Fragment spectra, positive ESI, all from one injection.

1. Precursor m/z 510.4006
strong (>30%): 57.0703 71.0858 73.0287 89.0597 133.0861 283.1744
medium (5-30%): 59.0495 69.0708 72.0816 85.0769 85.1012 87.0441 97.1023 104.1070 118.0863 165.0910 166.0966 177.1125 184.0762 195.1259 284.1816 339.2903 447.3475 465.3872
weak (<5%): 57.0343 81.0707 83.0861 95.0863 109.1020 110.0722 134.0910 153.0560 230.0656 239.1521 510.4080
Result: Likely formula C26H52O8 ([M+NH4]+, ion C26H56NO8+). Class: Carboxylic acids and derivatives. Elutes at 344 s.
Assigned peaks: 57.0343 C3H5O+; 57.0703 C4H9+; 59.0495 C3H7O+; 69.0708 C5H9+; 71.0858 C5H11+; 73.0287 C3H5O2+; 81.0707 C6H9+; 85.1012 C6H13+; 87.0441 C4H7O2+; 89.0597 C4H9O2+; 95.0863 C7H11+; 97.1023 C7H13+; 133.0861 C6H13O3+; 165.0910 C10H13O2+; 177.1125 C8H17O4+; 283.1744 C12H27O7+
Chance of each structure for C26H52O8 [M+NH4]+: CCCCCCCCCCCCCOCCOCCOCCOCCOCCOCCOC=O (in silico) 5%; CCCCCCCCCCCCCC(=O)OCCOCCOCCOCCOCCOCCO 5%; something else 90%

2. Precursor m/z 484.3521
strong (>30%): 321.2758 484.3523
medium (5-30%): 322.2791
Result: No confident match or formula. Elutes at 343 s.

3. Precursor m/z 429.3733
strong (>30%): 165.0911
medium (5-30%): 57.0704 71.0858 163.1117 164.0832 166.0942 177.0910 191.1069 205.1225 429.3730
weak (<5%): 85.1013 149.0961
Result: The ion is C29H49O2+. Class: Prenol lipids. Elutes at 423 s.
Assigned peaks: 57.0704 C4H9+; 71.0858 C5H11+; 149.0961 C10H13O+; 163.1117 C11H15O+; 164.0832 C10H12O2+•; 165.0911 C10H13O2+; 177.0910 C11H13O2+; 191.1069 C12H15O2+; 205.1225 C13H17O2+; 429.3730 C29H49O2+ (precursor)
Chance of each structure for C29H48O2 [M+H]+: Cc1c(C)c2c(c(C)c1O)CCC(C)(C=CCC(C)CCCC(C)CCCC(C)C)O2 26%; something else 74%

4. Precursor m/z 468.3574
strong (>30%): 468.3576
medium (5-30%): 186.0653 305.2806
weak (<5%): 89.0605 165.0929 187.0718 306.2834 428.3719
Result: Unknown. Elutes at 358 s.

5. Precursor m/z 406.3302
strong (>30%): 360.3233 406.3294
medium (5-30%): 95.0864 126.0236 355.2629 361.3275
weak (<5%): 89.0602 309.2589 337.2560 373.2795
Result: Likely formula C23H45NO3 ([M+Na]+, ion C23H45NNaO3+). This ion alone may not settle the call. Elutes at 352 s.
Assigned peaks: 95.0864 C7H11+; 360.3233 C22H43NNaO+; 406.3294 C23H45NNaO3+ (precursor)

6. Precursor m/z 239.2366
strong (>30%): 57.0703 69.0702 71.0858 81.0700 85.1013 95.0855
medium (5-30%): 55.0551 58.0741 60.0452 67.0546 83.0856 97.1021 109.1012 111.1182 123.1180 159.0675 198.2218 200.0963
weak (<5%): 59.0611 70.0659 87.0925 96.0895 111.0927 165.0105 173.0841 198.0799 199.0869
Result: The ion is C16H31O+. Class: Fatty Acyls. Elutes at 351 s.
Assigned peaks: 55.0551 C4H7+; 57.0703 C4H9+; 67.0546 C5H7+; 69.0702 C5H9+; 71.0858 C5H11+; 81.0700 C6H9+; 83.0856 C6H11+; 85.1013 C6H13+; 95.0855 C7H11+; 97.1021 C7H13+; 109.1012 C8H13+

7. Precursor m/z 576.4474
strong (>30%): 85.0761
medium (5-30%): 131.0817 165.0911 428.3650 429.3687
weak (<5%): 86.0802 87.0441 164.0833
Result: No annotation. Elutes at 359 s.

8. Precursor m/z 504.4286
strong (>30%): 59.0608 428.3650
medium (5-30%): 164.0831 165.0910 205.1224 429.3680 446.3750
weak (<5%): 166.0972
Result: No annotation. Elutes at 360 s.

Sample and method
Species: Mus musculus
Mass spectrometer: Q-Exactive
Preparation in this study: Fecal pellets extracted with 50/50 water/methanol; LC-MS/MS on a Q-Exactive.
Setting: In chamber
Medium: high-fat diet
Genotype: LDLR knockout
Material: feces
Extract: 50/50 water/methanol
Treatment: intermittent hypoxia (IHH)
Dose: 6 weeks
Time: collection 3
Latitude and longitude as deposited: 32.84 N, 117.26 W
Cage: 5
Data set: Mouse Fecal Metabolites
